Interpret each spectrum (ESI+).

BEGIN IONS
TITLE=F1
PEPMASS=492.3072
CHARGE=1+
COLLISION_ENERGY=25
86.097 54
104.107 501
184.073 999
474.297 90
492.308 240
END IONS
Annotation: No confident match or formula. Observed at 1.4 min.

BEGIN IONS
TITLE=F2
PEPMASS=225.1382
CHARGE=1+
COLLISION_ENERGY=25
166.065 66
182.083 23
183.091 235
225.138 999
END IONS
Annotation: C15H17N2+; most likely C15H16N2 as [M+H]+. No structure assigned. Estimated probability 0.99. Observed at 1.4 min.
Assigned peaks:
166.065 C12H8N+
183.091 C12H11N2+
225.138 C15H17N2+ precursor

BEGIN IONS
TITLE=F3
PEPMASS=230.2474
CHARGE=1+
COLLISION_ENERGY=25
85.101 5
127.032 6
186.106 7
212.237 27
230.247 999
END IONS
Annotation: Composition C14H32NO+; not identified further. Estimated probability 0.95. Observed at 1.4 min.
Assigned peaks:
85.101 C6H13+
212.237 C14H30N+
230.247 C14H32NO+ precursor
Ranked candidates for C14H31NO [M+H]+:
14-aminotetradecan-1-ol, NCCCCCCCCCCCCCCO, p=0.11
12-(dimethylamino)dodecan-6-ol, CCCCCC(O)CCCCCCN(C)C, p=0.07
other, p=0.82

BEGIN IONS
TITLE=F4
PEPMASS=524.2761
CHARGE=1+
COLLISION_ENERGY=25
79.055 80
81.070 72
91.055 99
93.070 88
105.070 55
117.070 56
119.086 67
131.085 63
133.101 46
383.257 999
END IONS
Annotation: Level 4: C27H42NO7P | [M+H]+. Observed at 1.4 min.
Assigned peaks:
79.055 C6H7+
81.070 C6H9+
91.055 C7H7+
93.070 C7H9+
105.070 C8H9+
117.070 C9H9+
119.086 C9H11+
131.085 C10H11+
133.101 C10H13+

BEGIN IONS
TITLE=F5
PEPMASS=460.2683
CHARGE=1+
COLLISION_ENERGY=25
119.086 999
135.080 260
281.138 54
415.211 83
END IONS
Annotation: Precursor ion composition C26H38NO6+; no structure assigned. Observed at 1.4 min.
Assigned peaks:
119.086 C9H11+
135.080 C9H11O+
281.138 C15H21O5+
415.211 C24H31O6+

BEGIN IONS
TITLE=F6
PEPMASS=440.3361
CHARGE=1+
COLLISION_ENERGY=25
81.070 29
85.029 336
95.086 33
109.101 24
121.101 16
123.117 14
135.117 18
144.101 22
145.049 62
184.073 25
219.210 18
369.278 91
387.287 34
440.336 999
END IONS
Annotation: [M+H]+ of CAR 18:2;O, C25H45NO5 (rule-based lipid annotation). Only the carbons, unsaturation and extra oxygens of the chain are known. Observed at 1.4 min.
Assigned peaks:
81.070 C6H9+
85.029 C4H5O2+
95.086 C7H11+
109.101 C8H13+
121.101 C9H13+
123.117 C9H15+
135.117 C10H15+
145.049 C6H9O4+
219.210 C16H27+
440.336 C25H46NO5+ precursor

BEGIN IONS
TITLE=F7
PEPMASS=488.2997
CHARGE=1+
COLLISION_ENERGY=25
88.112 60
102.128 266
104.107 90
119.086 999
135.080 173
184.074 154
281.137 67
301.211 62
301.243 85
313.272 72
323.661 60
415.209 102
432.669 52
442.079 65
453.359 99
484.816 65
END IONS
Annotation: Composition C28H42NO6+; not identified further. Estimated probability 0.96. Observed at 1.4 min.
Assigned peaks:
88.112 C5H14N+
102.128 C6H16N+
104.107 C5H14NO+
119.086 C9H11+
135.080 C9H11O+
184.074 C9H12O4+•

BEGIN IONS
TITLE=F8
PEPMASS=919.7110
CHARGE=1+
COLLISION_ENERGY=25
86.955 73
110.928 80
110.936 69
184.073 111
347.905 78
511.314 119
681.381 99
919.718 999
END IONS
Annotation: Unknown. Observed at 1.4 min.

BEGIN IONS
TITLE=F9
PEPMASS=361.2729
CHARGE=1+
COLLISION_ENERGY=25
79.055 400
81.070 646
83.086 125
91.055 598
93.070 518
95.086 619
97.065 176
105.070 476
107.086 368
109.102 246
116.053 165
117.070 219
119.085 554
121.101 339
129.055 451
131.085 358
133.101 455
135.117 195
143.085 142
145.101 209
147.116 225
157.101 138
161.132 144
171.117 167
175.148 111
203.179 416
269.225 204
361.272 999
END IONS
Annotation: Composition C23H37O3+; not identified further. Estimated probability 1.00. Observed at 1.4 min.
Assigned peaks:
79.055 C6H7+
81.070 C6H9+
83.086 C6H11+
91.055 C7H7+
93.070 C7H9+
95.086 C7H11+
97.065 C6H9O+
105.070 C8H9+
107.086 C8H11+
109.102 C8H13+
117.070 C9H9+
119.085 C9H11+
121.101 C9H13+
129.055 C6H9O3+
131.085 C10H11+
133.101 C10H13+
135.117 C10H15+
143.085 C11H11+
145.101 C11H13+
147.116 C11H15+
157.101 C12H13+
161.132 C12H17+
171.117 C13H15+
175.148 C13H19+
361.272 C23H37O3+ precursor

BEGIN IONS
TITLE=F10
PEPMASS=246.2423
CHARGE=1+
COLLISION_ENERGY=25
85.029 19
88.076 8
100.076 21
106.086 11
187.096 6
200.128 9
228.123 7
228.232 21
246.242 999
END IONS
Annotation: Composition C14H32NO2+; not identified further. Estimated probability 0.96. Observed at 1.4 min.
Assigned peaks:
228.232 C14H30NO+
246.242 C14H32NO2+ precursor

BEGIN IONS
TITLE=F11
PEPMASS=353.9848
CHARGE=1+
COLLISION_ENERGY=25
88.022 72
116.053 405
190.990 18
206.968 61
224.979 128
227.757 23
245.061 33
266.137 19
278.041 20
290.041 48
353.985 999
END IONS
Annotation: Unknown. Observed at 1.5 min.

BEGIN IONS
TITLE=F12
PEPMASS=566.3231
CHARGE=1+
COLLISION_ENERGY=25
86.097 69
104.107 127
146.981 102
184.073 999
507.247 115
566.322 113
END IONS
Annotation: Composition C28H50NNaO7P+; not identified further. Likely class: Glycerophospholipids. Estimated probability 1.00. Observed at 1.5 min.
Assigned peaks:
86.097 C5H12N+
104.107 C5H14NO+
146.981 C2H5NaO4P+
507.247 C25H41NaO7P+
566.322 C28H50NNaO7P+ precursor

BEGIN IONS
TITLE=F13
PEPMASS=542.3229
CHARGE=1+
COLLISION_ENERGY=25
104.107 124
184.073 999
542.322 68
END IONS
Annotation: [M+H]+ of LPC 20:5, C28H48NO7P (rule-based lipid annotation). Double-bond position and branching are not determined. Observed at 1.5 min.
Assigned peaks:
104.107 C5H14NO+
184.073 C5H15NO4P+
542.322 C28H49NO7P+ precursor

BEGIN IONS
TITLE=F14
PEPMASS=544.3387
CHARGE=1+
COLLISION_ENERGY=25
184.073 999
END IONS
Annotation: C28H51NO7P+; most likely C28H50NO7P as [M+H]+. No structure assigned. Likely class: Glycerophospholipids. Estimated probability 0.97. Observed at 1.5 min.
Assigned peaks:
184.073 C5H15NO4P+

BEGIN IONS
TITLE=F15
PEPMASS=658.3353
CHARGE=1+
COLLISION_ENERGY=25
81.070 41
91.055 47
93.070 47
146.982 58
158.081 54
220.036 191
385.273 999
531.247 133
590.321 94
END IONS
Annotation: Unknown. Observed at 1.5 min.

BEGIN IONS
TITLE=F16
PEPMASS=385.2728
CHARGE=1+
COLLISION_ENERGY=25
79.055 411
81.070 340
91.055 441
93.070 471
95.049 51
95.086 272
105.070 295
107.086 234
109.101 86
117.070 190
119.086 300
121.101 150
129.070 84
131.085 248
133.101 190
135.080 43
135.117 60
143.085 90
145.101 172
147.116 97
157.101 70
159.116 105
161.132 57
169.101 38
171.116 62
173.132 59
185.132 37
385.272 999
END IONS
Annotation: Composition C25H37O3+; not identified further. Estimated probability 1.00. Observed at 1.5 min.
Assigned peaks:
79.055 C6H7+
81.070 C6H9+
91.055 C7H7+
93.070 C7H9+
95.049 C6H7O+
95.086 C7H11+
105.070 C8H9+
107.086 C8H11+
109.101 C8H13+
117.070 C9H9+
119.086 C9H11+
121.101 C9H13+
129.070 C10H9+
131.085 C10H11+
133.101 C10H13+
135.080 C9H11O+
135.117 C10H15+
143.085 C11H11+
145.101 C11H13+
147.116 C11H15+
157.101 C12H13+
159.116 C12H15+
161.132 C12H17+
169.101 C13H13+
171.116 C13H15+
173.132 C13H17+
185.132 C14H17+
385.272 C25H37O3+ precursor

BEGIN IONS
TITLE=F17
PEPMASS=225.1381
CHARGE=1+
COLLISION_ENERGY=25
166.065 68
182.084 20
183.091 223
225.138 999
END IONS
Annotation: C15H17N2+; most likely C15H16N2 as [M+H]+. No structure assigned. Estimated probability 0.99. Observed at 1.5 min.
Assigned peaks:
166.065 C12H8N+
183.091 C12H11N2+
225.138 C15H17N2+ precursor

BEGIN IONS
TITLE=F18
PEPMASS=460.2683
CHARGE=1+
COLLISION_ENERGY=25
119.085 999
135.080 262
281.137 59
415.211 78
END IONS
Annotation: Formula only (level 4): ion C26H38NO6+; adduct uncertain. Observed at 1.5 min.
Assigned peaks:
119.085 C9H11+
135.080 C9H11O+
415.211 C24H31O6+

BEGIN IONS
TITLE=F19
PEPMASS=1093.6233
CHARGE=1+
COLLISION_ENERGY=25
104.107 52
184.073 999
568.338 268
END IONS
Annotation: No annotation. Observed at 1.5 min.

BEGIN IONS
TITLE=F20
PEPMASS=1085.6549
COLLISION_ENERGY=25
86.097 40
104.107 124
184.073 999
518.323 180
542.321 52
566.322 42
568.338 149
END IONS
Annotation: No confident match or formula. Observed at 1.5 min.

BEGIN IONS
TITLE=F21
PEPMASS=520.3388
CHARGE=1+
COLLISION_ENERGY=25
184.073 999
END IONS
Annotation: Composition C26H51NO7P+; not identified further. Likely class: Glycerophospholipids. Estimated probability 1.00. Observed at 1.5 min.
Assigned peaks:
184.073 C5H15NO4P+

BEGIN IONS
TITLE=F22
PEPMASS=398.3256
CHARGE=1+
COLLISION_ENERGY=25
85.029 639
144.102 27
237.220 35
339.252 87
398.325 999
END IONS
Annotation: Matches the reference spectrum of CAR 16:1: C23H43NO4, ion [M+H]+. Observed at 1.5 min.
Assigned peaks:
85.029 C4H5O2+
144.102 C7H14NO2+
398.325 C23H44NO4+ precursor

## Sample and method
MS platform: Thermo Q Exactive Plus Orbitrap
Method: positive mode, reversed phase C18
Run type: pooled QC
This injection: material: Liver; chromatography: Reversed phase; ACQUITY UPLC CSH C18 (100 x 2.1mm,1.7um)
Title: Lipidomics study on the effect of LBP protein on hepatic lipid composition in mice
